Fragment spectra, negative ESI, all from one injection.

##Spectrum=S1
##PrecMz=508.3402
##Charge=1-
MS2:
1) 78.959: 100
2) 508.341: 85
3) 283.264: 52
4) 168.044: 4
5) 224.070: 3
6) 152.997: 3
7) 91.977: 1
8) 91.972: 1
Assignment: C25H51NO7P-; most likely C25H52NO7P as [M-H]-. No structure assigned. Observed at 549 s. Collision energy 53.
Peak assignments: 78.959: O3P-; 168.044: C4H11NO4P-; 283.264: C18H35O2-; 508.341: precursor
Structure candidates for C25H52NO7P [M-H]-, most likely first: CCCCCCCCCCCCCCCCCC(=O)OCC(O)COP(=O)(O)OCCN(C)C 49%; 1-O-(2-methoxy-4Z-hexadecenyl)-glycero-3-phosphocholine, CCCCCCCCCCCC=CCC(COCC(O)COP(=O)([O-])OCC[N+](C)(C)C)OC 13%; not listed 38%

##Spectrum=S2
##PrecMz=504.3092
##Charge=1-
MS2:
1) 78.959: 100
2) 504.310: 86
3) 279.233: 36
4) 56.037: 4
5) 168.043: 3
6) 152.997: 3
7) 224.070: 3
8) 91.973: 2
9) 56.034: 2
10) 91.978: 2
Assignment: Ion formula probably C25H47NO7P-. Observed at 549 s. Collision energy 53.
Peak assignments: 78.959: O3P-; 279.233: C18H31O2-; 504.310: precursor

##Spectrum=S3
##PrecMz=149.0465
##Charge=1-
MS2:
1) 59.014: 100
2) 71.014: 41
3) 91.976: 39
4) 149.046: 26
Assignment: Composition C5H9O5-; not identified further. Observed at 575 s. Collision energy 53.
Peak assignments: 59.014: C2H3O2- (C3H6O3 lost); 71.014: C3H3O2- (C2H6O3 lost); 149.046: precursor

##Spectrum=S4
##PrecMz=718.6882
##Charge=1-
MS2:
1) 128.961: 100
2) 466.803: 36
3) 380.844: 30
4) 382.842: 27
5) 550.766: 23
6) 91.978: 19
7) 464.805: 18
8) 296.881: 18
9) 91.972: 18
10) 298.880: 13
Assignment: Unassigned. Observed at 641 s. Collision energy 53.

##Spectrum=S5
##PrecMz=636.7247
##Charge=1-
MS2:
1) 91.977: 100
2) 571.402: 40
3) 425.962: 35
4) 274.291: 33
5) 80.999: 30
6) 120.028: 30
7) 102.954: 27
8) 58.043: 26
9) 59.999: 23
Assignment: Not annotated. Observed at 647 s. Collision energy 53.

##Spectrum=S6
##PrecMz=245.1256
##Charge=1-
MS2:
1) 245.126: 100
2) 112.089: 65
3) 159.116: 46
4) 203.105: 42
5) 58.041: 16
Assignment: C9H17N4O4-; most likely C9H18N4O4 as [M-H]-. No structure assigned. Observed at 654 s. Collision energy 53.
Peak assignments: 203.105: C8H15N2O4- (CH2N2 lost); 245.126: precursor
Structure candidates for C9H18N4O4 [M-H]-, most likely first: Octopine, CC(NC(CCCNC(=N)N)C(=O)O)C(=O)O 25%; CC(O)C(=O)NC(CCCNC(=N)N)C(=O)O (in silico) 14%; 5-carbamimidamido-2-(2-carboxyethylamino)pentanoic acid, N=C(N)NCCCC(NCCC(=O)O)C(=O)O 7%; not listed 54%

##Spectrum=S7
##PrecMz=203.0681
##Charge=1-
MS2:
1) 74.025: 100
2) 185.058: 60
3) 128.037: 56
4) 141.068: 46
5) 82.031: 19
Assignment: Composition C7H11N2O5-; not identified further. Class: Carboxylic acids and derivatives. Observed at 755 s. Collision energy 53.
Peak assignments: 74.025: C2H4NO2- (C5H7NO3 lost); 82.031: C4H4NO- (C3H7NO4 lost); 128.037: C5H6NO3- (C2H5NO2 lost); 141.068: C6H9N2O2- (CH2O3 lost); 185.058: C7H9N2O4- (H2O lost)

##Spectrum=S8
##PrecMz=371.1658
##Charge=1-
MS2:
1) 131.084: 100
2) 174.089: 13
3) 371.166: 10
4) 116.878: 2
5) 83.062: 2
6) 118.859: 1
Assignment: Composition C12H24N6NaO6-; not identified further. Another ion of the same compound would help confirm this. Observed at 764 s. Collision energy 53.
Peak assignments: 174.089: C6H12N3O3- (C6H12N3NaO3 lost); 371.166: precursor

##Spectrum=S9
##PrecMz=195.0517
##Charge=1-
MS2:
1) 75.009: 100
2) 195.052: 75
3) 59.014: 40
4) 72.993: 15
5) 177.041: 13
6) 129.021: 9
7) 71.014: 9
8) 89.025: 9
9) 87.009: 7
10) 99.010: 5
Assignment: C6H12O7, [M-H]-: Gluconic acid or an isomer (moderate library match). O=C(O)C(O)C(O)C(O)C(O)CO. Observed at 771 s. Collision energy 53.
Peak assignments: 59.014: C2H3O2- (C4H8O5 lost); 71.014: C3H3O2- (C3H8O5 lost); 72.993: C2HO3- (C4H10O4 lost); 75.009: C2H3O3- (C4H8O4 lost); 87.009: C3H3O3- (C3H8O4 lost); 89.025: C3H5O3- (C3H6O4 lost); 99.010: C4H3O3- (C2H8O4 lost); 129.021: C5H5O4- (CH6O3 lost); 195.052: precursor

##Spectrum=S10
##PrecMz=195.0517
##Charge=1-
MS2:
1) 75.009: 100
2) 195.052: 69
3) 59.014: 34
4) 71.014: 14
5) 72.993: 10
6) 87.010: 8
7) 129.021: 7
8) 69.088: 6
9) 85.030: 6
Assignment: [M-H]- of C6H12O7. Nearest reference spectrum Gluconic acid, O=C(O)C(O)C(O)C(O)C(O)CO; the fit is partial, so an isomer is as likely. Observed at 794 s. Collision energy 53.
Peak assignments: 59.014: C2H3O2- (C4H8O5 lost); 71.014: C3H3O2- (C3H8O5 lost); 72.993: C2HO3- (C4H10O4 lost); 75.009: C2H3O3- (C4H8O4 lost); 85.030: C4H5O2- (C2H6O5 lost); 87.010: C3H3O3- (C3H8O4 lost); 195.052: precursor

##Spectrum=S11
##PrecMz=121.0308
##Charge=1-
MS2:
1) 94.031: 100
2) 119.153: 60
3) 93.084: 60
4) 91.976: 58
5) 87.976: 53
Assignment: No annotation. Observed at 805 s. Collision energy 53.

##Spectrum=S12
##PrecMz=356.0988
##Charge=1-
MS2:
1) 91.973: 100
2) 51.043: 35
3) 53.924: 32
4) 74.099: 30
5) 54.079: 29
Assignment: Not annotated. Observed at 838 s. Collision energy 53.

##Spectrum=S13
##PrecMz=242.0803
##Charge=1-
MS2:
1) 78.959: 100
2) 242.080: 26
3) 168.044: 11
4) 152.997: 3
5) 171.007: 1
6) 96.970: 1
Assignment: Composition C7H17NO6P-; not identified further. Observed at 851 s. Collision energy 53.
Peak assignments: 78.959: O3P- (C7H17NO3 lost); 168.044: C4H11NO4P- (C3H6O2 lost); 242.080: precursor

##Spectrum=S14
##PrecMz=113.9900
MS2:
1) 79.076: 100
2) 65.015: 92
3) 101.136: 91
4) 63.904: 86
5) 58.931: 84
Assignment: Not annotated. Observed at 898 s. Collision energy 53.

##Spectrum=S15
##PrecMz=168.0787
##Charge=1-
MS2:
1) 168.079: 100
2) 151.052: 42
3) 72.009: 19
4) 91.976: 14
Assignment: C7H10N3O2-; most likely C7H11N3O2 as [M-H]-. No structure assigned. Observed at 990 s. Collision energy 53.
Peak assignments: 72.009: C2H2NO2- (C5H8N2 lost); 151.052: C7H7N2O2- (NH3 lost); 168.079: precursor
Structure candidates for C7H11N3O2 [M-H]-, most likely first: 3-methylhistidine, Cn1cncc1CC(N)C(=O)O 24%; 1-Methyl-L-histidine, Cn1cnc(CC(N)C(=O)O)c1 23%; not listed 53%

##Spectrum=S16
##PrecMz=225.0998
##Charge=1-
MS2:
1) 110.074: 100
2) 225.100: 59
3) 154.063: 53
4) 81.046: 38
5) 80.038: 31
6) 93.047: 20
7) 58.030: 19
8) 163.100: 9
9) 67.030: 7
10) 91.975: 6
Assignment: C9H13N4O3-; most likely C9H14N4O3 as [M-H]-. No structure assigned. Observed at 1009 s. Collision energy 53.
Peak assignments: 58.030: C2H4NO- (C7H9N3O2 lost); 67.030: C3H3N2- (C6H10N2O3 lost); 80.038: C4H4N2-•; 81.046: C4H5N2- (C5H8N2O3 lost); 93.047: C5H5N2- (C4H8N2O3 lost); 154.063: C6H8N3O2- (C3H5NO lost); 163.100: C8H11N4- (CH2O3 lost); 225.100: precursor
Structure candidates for C9H14N4O3 [M-H]-, most likely first: Alanylhistidine, CC(N)C(=O)NC(Cc1cnc[nH]1)C(=O)O 42%; Carnosine, NCCC(=O)NC(Cc1cnc[nH]1)C(=O)O 34%; not listed 24%

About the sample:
Source: Rattus norvegicus
Mass spectrometer: Thermo Q Exactive Orbitrap
This injection: treatment: vehicle (saline); material: serum; time: 3 weeks treatment; health: control (group housed); group: Control; chromatography: HILIC; SeQuant ZIC-HILIC (150 x 2.1mm,5um)
Project: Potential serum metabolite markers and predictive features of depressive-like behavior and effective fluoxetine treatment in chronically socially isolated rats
